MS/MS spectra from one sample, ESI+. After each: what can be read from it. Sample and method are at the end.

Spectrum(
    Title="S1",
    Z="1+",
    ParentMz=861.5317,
    data={88.076: (100, "C4H10NO+"), 83.050: (99, "C5H7O+"), 101.060: (66, "C5H9O2+"), 98.097: (42, "C6H12N+"), 174.113: (36, "C8H16NO3+"), 116.071: (26, "C5H10NO2+"), 142.122: (25, "C8H16NO+"), 87.045: (22, "C4H7O2+"), 73.053: 14, 114.091: (14, "C6H12NO+"), 156.102: (11, "C8H14NO2+"), 100.076: (10, "C5H10NO+"), 115.099: 10, 84.081: (8, "C5H10N+"), 85.029: (8, "C4H5O2+"), 132.102: (7, "C6H14NO2+"), 81.071: (7, "C6H9+"), 127.076: (7, "C7H11O2+")}
)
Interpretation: The ion is C43H77N2O15+. Observed at 236 s.

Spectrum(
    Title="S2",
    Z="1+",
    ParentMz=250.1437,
    data={81.070: (100, "C6H9+ loss of C8H11NO3"), 124.076: (53, "C7H10NO+ loss of C7H10O2"), 109.065: (25, "C7H9O+ loss of C7H11NO2"), 79.055: (17, "C6H7+ loss of C8H13NO3"), 148.076: (13, "C9H10NO+ loss of C5H10O2"), 170.081: (12, "C8H12NO3+ loss of C6H8"), 85.065: (11, "C5H9O+ loss of C9H11NO2"), 111.044: (10, "C6H7O2+ loss of C8H13NO"), 105.070: (10, "C8H9+ loss of C6H11NO3"), 96.081: (9, "C6H10N+ loss of C8H10O3"), 97.065: (8, "C6H9O+ loss of C8H11NO2"), 142.086: (8, "C7H12NO2+ loss of C7H8O"), 219.060: 7, 140.071: (7, "C7H10NO2+ loss of C7H10O"), 203.938: 6, 94.066: (5, "C6H8N+ loss of C8H12O3"), 69.034: (5, "C4H5O+ loss of C10H15NO2"), 67.055: (5, "C5H7+ loss of C9H13NO3")}
)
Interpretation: The ion is C14H20NO3+. Observed at 293 s.

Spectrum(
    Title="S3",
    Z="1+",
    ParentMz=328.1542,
    data={255.065: (100, "C15H11O4+ loss of C4H11N"), 74.097: 33, 57.071: (13, "C4H9+"), 199.076: (13, "C13H11O2+ loss of C6H11NO2"), 303.319: 7, 137.023: (7, "C7H5O3+ loss of C12H17NO"), 300.004: 6, 227.070: (6, "C14H11O3+ loss of C5H11NO"), 313.982: 5, 237.054: 3, 255.088: 2}
)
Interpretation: The ion is C19H22NO4+. Observed at 337 s.

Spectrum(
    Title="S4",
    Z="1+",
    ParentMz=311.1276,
    data={111.044: (100, "C6H7O2+"), 131.086: (56, "C10H11+ loss of C9H8O4"), 95.050: (46, "C6H7O+"), 159.080: (32, "C11H11O+ loss of C8H8O3"), 155.086: (24, "C12H11+ loss of C7H8O4"), 179.086: (22, "C14H11+ loss of C5H8O4"), 209.096: (21, "C15H13O+ loss of C4H6O3"), 129.070: (19, "C10H9+ loss of C9H10O4"), 195.117: (18, "C15H15+ loss of C4H4O4"), 311.128: (17, "precursor"), 181.101: (16, "C14H13+ loss of C5H6O4"), 180.093: (16, "C14H12+•"), 193.101: (16, "C15H13+ loss of C4H6O4"), 143.086: (15, "C11H11+ loss of C8H8O4"), 265.122: (14, "C18H17O2+ loss of CH2O2"), 145.101: (14, "C11H13+ loss of C8H6O4"), 194.109: (13, "C15H14+•"), 91.055: (12, "C7H7+")}
)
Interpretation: Putatively Gibberellic acid (C19H22O6, [M+H-2H2O]+): C=C1CC23CC1(O)CCC2C12C=CC(O)C(C)(C(=O)O1)C2C3C(=O)O. Observed at 236 s.

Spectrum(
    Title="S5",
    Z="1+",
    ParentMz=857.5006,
    data={83.050: (100, "C5H7O+"), 88.076: (86, "C4H10NO+"), 101.060: (37, "C5H9O2+"), 98.097: (29, "C6H12N+"), 174.113: (27, "C8H16NO3+"), 116.071: (24, "C5H10NO2+"), 156.102: (23, "C8H14NO2+"), 87.045: (22, "C4H7O2+"), 84.081: (14, "C5H10N+"), 73.053: 14, 114.092: (12, "C6H12NO+"), 127.076: (11, "C7H11O2+"), 81.070: (9, "C6H9+"), 100.076: (9, "C5H10NO+"), 101.084: 8, 115.099: 8, 345.343: 5, 112.076: (5, "C6H10NO+")}
)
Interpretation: Likely formula C43H72N2O15 ([M+H]+, ion C43H73N2O15+). Observed at 330 s.

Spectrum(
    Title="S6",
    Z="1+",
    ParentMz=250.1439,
    data={81.070: (100, "C6H9+ loss of C8H11NO3"), 124.076: (45, "C7H10NO+ loss of C7H10O2"), 109.065: (17, "C7H9O+ loss of C7H11NO2"), 79.055: (15, "C6H7+ loss of C8H13NO3"), 111.045: (14, "C6H7O2+ loss of C8H13NO"), 148.076: (12, "C9H10NO+ loss of C5H10O2"), 105.070: (12, "C8H9+ loss of C6H11NO3"), 216.751: 11, 170.081: (11, "C8H12NO3+ loss of C6H8"), 85.065: (9, "C5H9O+ loss of C9H11NO2"), 97.065: (8, "C6H9O+ loss of C8H11NO2"), 96.081: (8, "C6H10N+ loss of C8H10O3"), 142.087: (6, "C7H12NO2+ loss of C7H8O"), 152.071: (6, "C8H10NO2+ loss of C6H10O"), 140.071: (5, "C7H10NO2+ loss of C7H10O"), 69.034: (5, "C4H5O+ loss of C10H15NO2"), 98.024: (4, "C4H4NO2+ loss of C10H16O"), 138.091: (4, "C8H12NO+ loss of C6H8O2")}
)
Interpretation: The ion is C14H20NO3+. Observed at 198 s.

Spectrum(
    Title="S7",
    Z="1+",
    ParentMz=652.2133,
    data={299.018: (100, "C15H12BrN2+"), 248.096: 32, 220.100: (16, "C15H12N2+•"), 342.025: (12, "C16H13BrN3O+"), 222.116: (11, "C15H14N2+•"), 300.024: (10, "C12H15BrNO3+"), 327.013: (9, "C16H12BrN2O+"), 219.092: (8, "C15H11N2+"), 298.010: 8, 303.309: 8, 221.108: (7, "C15H13N2+"), 257.991: (7, "C13H9BrN+"), 303.349: 7, 285.001: 6, 205.075: 5, 52.994: 5, 346.191: (4, "C22H24N3O+"), 263.108: (4, "C18H15O2+")}
)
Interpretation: The ion is C32H39BrN5O5+. This ion alone may not settle the call. Observed at 343 s.

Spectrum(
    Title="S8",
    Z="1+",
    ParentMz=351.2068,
    data={144.081: (100, "C10H10N+"), 217.818: 24, 93.070: (21, "C7H9+"), 101.060: (11, "C5H9O2+"), 91.055: (6, "C7H7+"), 156.167: 6, 96.912: 6, 107.020: 5}
)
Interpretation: The ion is C22H27N2O2+. Observed at 271 s.
Possible structures (probability): CCOC(=O)C12CC3C=C(CC)C1N(CCc1c2[nH]c2ccccc12)C3 as [M+H]+: 0.17 | CCC1=CC2CCC3(C(=O)OC)c4[nH]c5ccccc5c4CCN(C2)C13 as [M+H]+: 0.11 | CCC1=CC2CC3(C(=O)OC)c4[nH]c5ccccc5c4CC[N+](C)(C2)C13 as [M]+: 0.04 | none of these: 0.68

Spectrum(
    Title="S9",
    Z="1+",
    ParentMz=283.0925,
    data={136.039: (100, "C7H6NO2+ loss of C5H9NO4"), 268.978: 15, 154.050: (12, "C7H8NO3+ loss of C5H7NO3"), 126.055: (8, "C6H8NO2+ loss of C6H7NO4"), 60.045: (6, "C2H6NO+"), 164.034: (6, "C8H6NO3+ loss of C4H9NO3"), 218.150: 6, 102.055: (5, "C4H8NO2+ loss of C8H7NO4"), 146.024: 5, 120.066: (3, "C4H10NO3+ loss of C8H5NO3"), 108.045: (2, "C6H6NO+ loss of C6H9NO5"), 250.966: 1, 80.050: (1, "C5H6N+"), 118.040: 1, 137.871: 1, 89.060: 1, 95.037: 1, 60.992: 1}
)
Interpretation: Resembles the [M+H]+ spectrum of methyl 2-[(3-formamido-2-hydroxybenzoyl)amino]-3-hydroxybutanoate (COC(=O)C(NC(=O)c1cccc(NC=O)c1O)C(C)O, m/z 297.1081); the precursor differs by -CH2. Formula C12H14N2O6, [M+H]+. The formula is firmer than the structure. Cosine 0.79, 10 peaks. Observed at 210 s.

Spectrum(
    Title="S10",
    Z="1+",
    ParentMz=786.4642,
    data={83.050: (100, "C5H7O+"), 127.075: (23, "C7H11O2+"), 218.023: 18, 81.070: (17, "C6H9+"), 109.065: (11, "C7H9O+"), 283.960: 5, 55.055: (5, "C4H7+"), 69.957: 5, 279.865: 4, 338.242: 4, 120.055: 4, 155.172: 4}
)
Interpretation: The ion is C40H68NO14+. Observed at 348 s.

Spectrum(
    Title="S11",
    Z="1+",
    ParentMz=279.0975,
    data={136.039: (100, "C7H6NO2+ loss of C6H9NO3"), 251.103: (13, "C12H15N2O4+ loss of CO"), 191.082: (12, "C10H11N2O2+ loss of C3H4O3"), 146.024: 10, 154.050: (10, "C7H8NO3+ loss of C6H7NO2"), 116.071: (7, "C5H10NO2+ loss of C8H5NO3"), 126.055: (5, "C6H8NO2+ loss of C7H7NO3"), 88.076: 5, 56.050: (4, "C3H6N+"), 108.045: (3, "C6H6NO+ loss of C7H9NO4"), 135.055: 3, 163.086: 2, 146.060: 2, 80.050: (1, "C5H6N+ loss of C8H9NO5"), 148.076: 1, 164.035: (1, "C8H6NO3+ loss of C5H9NO2"), 57.034: 1}
)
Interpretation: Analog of methyl 2-[(3-formamido-2-hydroxybenzoyl)amino]-3-hydroxybutanoate (COC(=O)C(NC(=O)c1cccc(NC=O)c1O)C(C)O); mass difference -18.0106, -H2O. That gives C13H15N2O5+. The link is tentative. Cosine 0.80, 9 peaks. Observed at 248 s.

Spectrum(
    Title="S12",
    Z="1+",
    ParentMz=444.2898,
    data={280.170: (100, "C19H22NO+ loss of C11H16O"), 121.089: (74, "C8H11N+•"), 444.289: (42, "precursor"), 134.097: (16, "C9H12N+"), 235.110: 10, 74.097: (10, "C4H12N+"), 122.097: (8, "C8H12N+"), 279.162: 8, 222.127: 8, 219.862: 6, 150.055: (6, "C8H8NO2+")}
)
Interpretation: C30H38NO2+ fits the precursor and fragments; [M+H]+ of C30H37NO2. Structure not assigned. Observed at 310 s.

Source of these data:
Mass spectrometer: Q Exactive HF
Preparation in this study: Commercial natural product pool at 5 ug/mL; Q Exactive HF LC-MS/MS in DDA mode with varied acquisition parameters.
Sample metadata: material: commercial natural products pool; method: DDA, NCE 50; dose: 5 ug/mL
Project: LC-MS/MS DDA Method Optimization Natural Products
